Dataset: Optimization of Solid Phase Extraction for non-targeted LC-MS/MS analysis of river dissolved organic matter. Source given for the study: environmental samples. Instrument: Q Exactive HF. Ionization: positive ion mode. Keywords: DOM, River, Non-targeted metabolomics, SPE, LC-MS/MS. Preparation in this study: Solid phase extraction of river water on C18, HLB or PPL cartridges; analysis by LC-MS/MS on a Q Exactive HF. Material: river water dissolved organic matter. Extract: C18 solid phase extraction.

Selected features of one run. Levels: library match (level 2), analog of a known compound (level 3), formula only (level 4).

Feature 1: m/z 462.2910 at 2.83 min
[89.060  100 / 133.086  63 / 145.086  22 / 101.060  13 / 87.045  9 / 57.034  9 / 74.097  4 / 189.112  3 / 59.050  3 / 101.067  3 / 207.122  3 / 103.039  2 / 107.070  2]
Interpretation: Ion C19H44NO11+, likely [M+NH4]+ of C19H40O11; structure open. Class: Glycerolipids.
Assigned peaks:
- 145.086 = C7H13O3+
- 133.086 = C6H13O3+
- 101.060 = C5H9O2+
- 89.060 = C4H9O2+
- 87.045 = C4H7O2+
- 57.034 = C3H5O+
Structure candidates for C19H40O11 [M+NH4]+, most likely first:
- OCCOCCOCCOCCOCC(O)COCCOCCOCCOCCO (in silico): 0.06
- OCCOCCOCCOCCOCCOCC(O)COCCOCCOCCO (in silico): 0.05
- not listed: 0.89

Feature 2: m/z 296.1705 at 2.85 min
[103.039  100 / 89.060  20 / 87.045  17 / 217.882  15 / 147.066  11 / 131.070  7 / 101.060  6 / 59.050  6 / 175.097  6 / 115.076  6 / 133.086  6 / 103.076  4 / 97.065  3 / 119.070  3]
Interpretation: Ion C12H26NO7+, likely [M+NH4]+ of C12H22O7; structure open.
Assigned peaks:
- 175.097 = C8H15O4+
- 147.066 = C6H11O4+
- 133.086 = C6H13O3+
- 131.070 = C6H11O3+
- 115.076 = C6H11O2+
- 103.039 = C4H7O3+
- 101.060 = C5H9O2+
- 89.060 = C4H9O2+
- 87.045 = C4H7O2+
- 59.050 = C3H7O+
Structure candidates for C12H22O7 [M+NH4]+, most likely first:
- 1,4,7,10,13,16-hexaoxacyclooctadecan-2-one, O=C1COCCOCCOCCOCCOCCO1: 0.14
- C=COCCOCCOCCOCCOCC(=O)O: 0.10
- not listed: 0.76

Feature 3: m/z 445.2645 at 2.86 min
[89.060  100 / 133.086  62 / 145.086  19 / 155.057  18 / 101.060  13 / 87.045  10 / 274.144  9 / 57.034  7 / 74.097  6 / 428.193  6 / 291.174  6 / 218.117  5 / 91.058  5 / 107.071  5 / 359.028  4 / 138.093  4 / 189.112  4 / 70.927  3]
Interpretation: Ion C19H41O11+, likely [M+H]+ of C19H40O11; structure open. Class: Glycerolipids.
Assigned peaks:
- 145.086 = C7H13O3+
- 133.086 = C6H13O3+
- 107.071 = C4H11O3+
- 101.060 = C5H9O2+
- 89.060 = C4H9O2+
- 87.045 = C4H7O2+
- 57.034 = C3H5O+

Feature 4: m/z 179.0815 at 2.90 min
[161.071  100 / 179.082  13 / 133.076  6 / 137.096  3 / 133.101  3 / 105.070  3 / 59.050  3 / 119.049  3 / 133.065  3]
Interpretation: Ion formula C9H11N2O2+; adduct and structure open.
Assigned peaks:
- 179.082 = precursor
- 161.071 = C9H9N2O+ (loss of H2O)
- 133.076 = C8H9N2+ (loss of CH2O2)

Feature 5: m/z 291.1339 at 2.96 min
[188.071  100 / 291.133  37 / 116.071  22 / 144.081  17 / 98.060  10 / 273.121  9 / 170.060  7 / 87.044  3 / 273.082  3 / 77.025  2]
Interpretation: Ion C15H19N2O4+, likely [M+H]+ of C15H18N2O4; structure open. Class: Indoles and derivatives.
Assigned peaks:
- 291.133 = precursor
- 188.071 = C11H10NO2+
- 170.060 = C11H8NO+
- 144.081 = C10H10N+
- 116.071 = C5H10NO2+
- 98.060 = C5H8NO+

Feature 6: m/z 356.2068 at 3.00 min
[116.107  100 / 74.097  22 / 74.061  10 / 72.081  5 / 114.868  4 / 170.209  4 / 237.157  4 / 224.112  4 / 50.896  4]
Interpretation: Ion C18H30NO6+, likely [M+H]+ of C18H29NO6; structure open.
Assigned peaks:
- 116.107 = C6H14NO+
- 74.097 = C4H12N+
- 74.061 = C3H8NO+
- 72.081 = C4H10N+
Structure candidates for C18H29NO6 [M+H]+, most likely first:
- CC(C)NCC(O)COc1ccc(COCCOC(C)C(=O)O)cc1: 0.18
- not listed: 0.82

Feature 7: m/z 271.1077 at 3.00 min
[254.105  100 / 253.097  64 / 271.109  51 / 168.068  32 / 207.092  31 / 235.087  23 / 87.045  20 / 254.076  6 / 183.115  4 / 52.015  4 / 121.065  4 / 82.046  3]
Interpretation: Ion C15H15N2O3+, likely [M+H]+ of C15H14N2O3; structure open.
Assigned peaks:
- 271.109 = precursor
- 254.105 = C15H14N2O2+•
- 253.097 = C15H13N2O2+ (loss of H2O)
- 235.087 = C15H11N2O+ (loss of 2 H2O)
- 207.092 = C14H11N2+ (loss of CH2O2 + H2O)
- 168.068 = C11H8N2+•
- 87.045 = C4H7O2+

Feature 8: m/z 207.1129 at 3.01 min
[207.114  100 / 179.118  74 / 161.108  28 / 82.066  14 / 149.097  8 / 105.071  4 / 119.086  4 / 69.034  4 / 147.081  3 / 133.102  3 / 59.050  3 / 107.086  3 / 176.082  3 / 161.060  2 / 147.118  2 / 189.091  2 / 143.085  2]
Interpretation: Ion formula C11H15N2O2+; adduct and structure open.
Assigned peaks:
- 207.114 = precursor
- 179.118 = C10H15N2O+ (loss of CO)
- 161.108 = C10H13N2+ (loss of CH2O2)
- 149.097 = C10H13O+ (loss of CH2N2O)
- 147.081 = C10H11O+ (loss of CH4N2O)
- 133.102 = C10H13+ (loss of CH2N2O2)
- 119.086 = C9H11+ (loss of C2H4N2O2)
- 105.071 = C8H9+
- 82.066 = C5H8N+
- 69.034 = C4H5O+
Structure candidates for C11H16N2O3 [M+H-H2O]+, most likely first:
- O=C(O)C1CCCN1C(=O)C1=NCCCC1 (in silico): 0.13
- not listed: 0.87

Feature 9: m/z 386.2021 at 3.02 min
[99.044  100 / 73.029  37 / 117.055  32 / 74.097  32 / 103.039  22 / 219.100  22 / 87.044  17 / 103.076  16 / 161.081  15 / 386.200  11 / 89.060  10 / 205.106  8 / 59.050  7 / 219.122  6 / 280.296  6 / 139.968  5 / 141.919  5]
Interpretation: Ion formula C15H32NO10+; adduct and structure open. Class: Carboxylic acids and derivatives.
Assigned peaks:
- 386.200 = precursor
- 161.081 = C7H13O4+
- 117.055 = C5H9O3+
- 103.076 = C5H11O2+
- 103.039 = C4H7O3+
- 99.044 = C5H7O2+
- 89.060 = C4H9O2+
- 87.044 = C4H7O2+
- 73.029 = C3H5O2+
- 59.050 = C3H7O+

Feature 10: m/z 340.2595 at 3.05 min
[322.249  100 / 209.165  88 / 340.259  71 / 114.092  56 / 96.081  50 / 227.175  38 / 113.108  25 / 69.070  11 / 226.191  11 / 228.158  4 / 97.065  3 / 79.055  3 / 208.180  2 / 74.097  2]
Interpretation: Ion formula C18H34N3O3+; adduct and structure open. Class: Lactams.
Assigned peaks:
- 340.259 = precursor
- 322.249 = C18H32N3O2+ (loss of H2O)
- 227.175 = C12H23N2O2+
- 226.191 = C12H24N3O+
- 209.165 = C12H21N2O+
- 114.092 = C6H12NO+
- 113.108 = C6H13N2+
- 96.081 = C6H10N+
- 69.070 = C5H9+

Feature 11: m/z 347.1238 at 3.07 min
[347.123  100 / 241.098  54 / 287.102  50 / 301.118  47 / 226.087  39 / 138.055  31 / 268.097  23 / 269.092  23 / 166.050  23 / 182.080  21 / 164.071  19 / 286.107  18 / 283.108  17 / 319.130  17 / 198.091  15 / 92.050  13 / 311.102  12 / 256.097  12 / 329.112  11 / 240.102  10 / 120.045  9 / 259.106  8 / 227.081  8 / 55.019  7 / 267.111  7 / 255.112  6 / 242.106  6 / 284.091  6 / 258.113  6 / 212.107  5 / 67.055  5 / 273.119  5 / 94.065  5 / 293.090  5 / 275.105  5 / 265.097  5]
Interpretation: Ion C17H19N2O6+, likely [M+H]+ of C17H18N2O6; structure open.
Assigned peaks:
- 347.123 = precursor
- 319.130 = C16H19N2O5+ (loss of CO)
- 311.102 = C17H15N2O4+ (loss of 2 H2O)
- 301.118 = C16H17N2O4+ (loss of CH2O2)
- 287.102 = C15H15N2O4+ (loss of C2H4O2)
- 286.107 = C16H16NO4+ (loss of CH3NO2)
- 284.091 = C16H14NO4+ (loss of CH5NO2)
- 283.108 = C16H15N2O3+ (loss of CH2O2 + H2O)
- 269.092 = C15H13N2O3+ (loss of C2H6O3)
- 268.097 = C16H14NO3+ (loss of CH5NO3)
- 267.111 = C13H17NO5+•
- 265.097 = C16H13N2O2+ (loss of CH6O4)
- 258.113 = C15H16NO3+ (loss of C2H3NO3)
- 256.097 = C15H14NO3+ (loss of C2H5NO3)
- 255.112 = C15H15N2O2+ (loss of C2H4O4)
- 242.106 = C14H14N2O2+•
- 241.098 = C14H13N2O2+
- 240.102 = C15H14NO2+
- 227.081 = C13H11N2O2+
- 226.087 = C14H12NO2+
- 212.107 = C14H14NO+
- 198.091 = C13H12NO+
- 182.080 = C9H12NO3+
- 166.050 = C8H8NO3+
- 164.071 = C9H10NO2+
- 138.055 = C7H8NO2+
- 120.045 = C7H6NO+
- 94.065 = C6H8N+
- 92.050 = C6H6N+
- 67.055 = C5H7+
- 55.019 = C3H3O+

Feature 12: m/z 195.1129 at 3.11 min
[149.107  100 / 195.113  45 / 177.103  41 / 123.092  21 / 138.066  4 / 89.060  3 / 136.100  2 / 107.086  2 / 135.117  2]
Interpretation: Ion formula C10H15N2O2+; adduct and structure open.
Assigned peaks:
- 195.113 = precursor
- 177.103 = C10H13N2O+ (loss of H2O)
- 149.107 = C9H13N2+ (loss of CH2O2)
- 123.092 = C7H11N2+ (loss of C3H4O2)
Structure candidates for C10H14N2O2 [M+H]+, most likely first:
- 3-ethyl-4-(1H-imidazol-5-ylmethyl)oxolan-2-one, CCC1C(=O)OCC1Cc1cnc[nH]1: 0.11
- Laccarin, CC(O)=C1C(O)=NC2C1=NCCC2C: 0.07
- 3-(4,5,6,7-tetrahydro-1H-benzimidazol-2-yl)propanoic acid, O=C(O)CCc1nc2c([nH]1)CCCC2: 0.04
- not listed: 0.78

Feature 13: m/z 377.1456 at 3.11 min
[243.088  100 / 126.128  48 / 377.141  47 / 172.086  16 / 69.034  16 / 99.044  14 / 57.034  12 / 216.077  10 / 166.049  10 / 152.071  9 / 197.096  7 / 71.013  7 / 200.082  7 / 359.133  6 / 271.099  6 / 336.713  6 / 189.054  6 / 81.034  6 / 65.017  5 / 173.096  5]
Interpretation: Tentative: Riboflavin (C17H20N4O6, [M+H]+), Cc1cc2nc3c(=O)[nH]c(=O)nc-3n(CC(O)C(O)C(O)CO)c2cc1C, or a close isomer. Compound class: Organoheterocyclic compounds / Pteridines and derivatives.
Assigned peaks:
- 243.088 = C12H11N4O2+
- 216.077 = C11H10N3O2+
- 200.082 = C11H10N3O+
- 172.086 = C10H10N3+
- 99.044 = C5H7O2+
- 81.034 = C5H5O+
- 71.013 = C3H3O2+
- 69.034 = C4H5O+
- 57.034 = C3H5O+

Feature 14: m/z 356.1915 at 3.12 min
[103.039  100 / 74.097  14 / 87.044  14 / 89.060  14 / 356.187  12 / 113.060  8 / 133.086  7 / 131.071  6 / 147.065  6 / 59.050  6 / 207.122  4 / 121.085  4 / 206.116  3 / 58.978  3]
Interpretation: Ion C14H30NO9+, likely [M+NH4]+ of C14H26O9; structure open. Class: Carboxylic acids and derivatives.
Assigned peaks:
- 147.065 = C6H11O4+
- 133.086 = C6H13O3+
- 131.071 = C6H11O3+
- 113.060 = C6H9O2+
- 103.039 = C4H7O3+
- 89.060 = C4H9O2+
- 87.044 = C4H7O2+
- 59.050 = C3H7O+

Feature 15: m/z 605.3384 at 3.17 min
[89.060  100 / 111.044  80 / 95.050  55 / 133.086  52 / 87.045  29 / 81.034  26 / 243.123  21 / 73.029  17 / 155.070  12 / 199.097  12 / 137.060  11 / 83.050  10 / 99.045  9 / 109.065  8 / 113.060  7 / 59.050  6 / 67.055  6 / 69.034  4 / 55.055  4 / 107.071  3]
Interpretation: Formula C26H52O15 ([M+H]+), rings plus double bonds: 1. No structure assigned.
Assigned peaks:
- 243.123 = C12H19O5+
- 199.097 = C10H15O4+
- 155.070 = C8H11O3+
- 137.060 = C8H9O2+
- 133.086 = C6H13O3+
- 113.060 = C6H9O2+
- 111.044 = C6H7O2+
- 109.065 = C7H9O+
- 99.045 = C5H7O2+
- 95.050 = C6H7O+
- 89.060 = C4H9O2+
- 87.045 = C4H7O2+
- 83.050 = C5H7O+
- 81.034 = C5H5O+
- 73.029 = C3H5O2+
- 69.034 = C4H5O+
- 67.055 = C5H7+
- 59.050 = C3H7O+

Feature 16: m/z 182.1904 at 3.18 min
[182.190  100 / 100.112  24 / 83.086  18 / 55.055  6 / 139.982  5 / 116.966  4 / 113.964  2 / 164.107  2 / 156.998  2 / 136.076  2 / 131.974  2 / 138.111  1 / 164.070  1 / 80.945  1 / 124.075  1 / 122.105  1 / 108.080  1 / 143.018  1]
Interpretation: Ion formula C12H24N+; adduct and structure open.
Assigned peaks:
- 182.190 = precursor
- 100.112 = C6H14N+ (loss of C6H10)
- 83.086 = C6H11+ (loss of C6H13N)
- 55.055 = C4H7+

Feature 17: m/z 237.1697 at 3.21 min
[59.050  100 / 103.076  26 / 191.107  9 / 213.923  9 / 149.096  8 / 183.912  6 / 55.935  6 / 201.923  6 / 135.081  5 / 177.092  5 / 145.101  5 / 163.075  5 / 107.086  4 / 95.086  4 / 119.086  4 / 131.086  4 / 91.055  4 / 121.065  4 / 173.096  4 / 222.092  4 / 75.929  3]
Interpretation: Ion C11H25O5+, likely [M+H]+ of C11H24O5; structure open. Class: Organooxygen compounds.
Assigned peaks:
- 149.096 = C10H13O+ (loss of CH12O4)
- 135.081 = C9H11O+
- 119.086 = C9H11+
- 107.086 = C8H11+
- 103.076 = C5H11O2+
- 95.086 = C7H11+
- 59.050 = C3H7O+

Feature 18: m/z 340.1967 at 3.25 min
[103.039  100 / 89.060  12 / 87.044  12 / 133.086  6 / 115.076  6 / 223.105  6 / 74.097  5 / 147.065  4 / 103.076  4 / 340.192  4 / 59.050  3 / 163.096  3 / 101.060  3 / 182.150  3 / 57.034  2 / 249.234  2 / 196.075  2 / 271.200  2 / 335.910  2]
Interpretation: Ion formula C14H30NO8+; adduct and structure open.
Assigned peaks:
- 147.065 = C6H11O4+
- 133.086 = C6H13O3+
- 115.076 = C6H11O2+
- 103.039 = C4H7O3+
- 89.060 = C4H9O2+
- 87.044 = C4H7O2+
Structure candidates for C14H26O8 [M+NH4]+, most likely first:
- 1,4,7,10,13,16,19-heptaoxacyclohenicosan-2-one, O=C1COCCOCCOCCOCCOCCOCCO1: 0.13
- C=COCCOCCOCCOCCOCCOCC(=O)O: 0.05
- CC(C)(C)OC(=O)COCCOCCOCCOCC(=O)O: 0.03
- not listed: 0.79
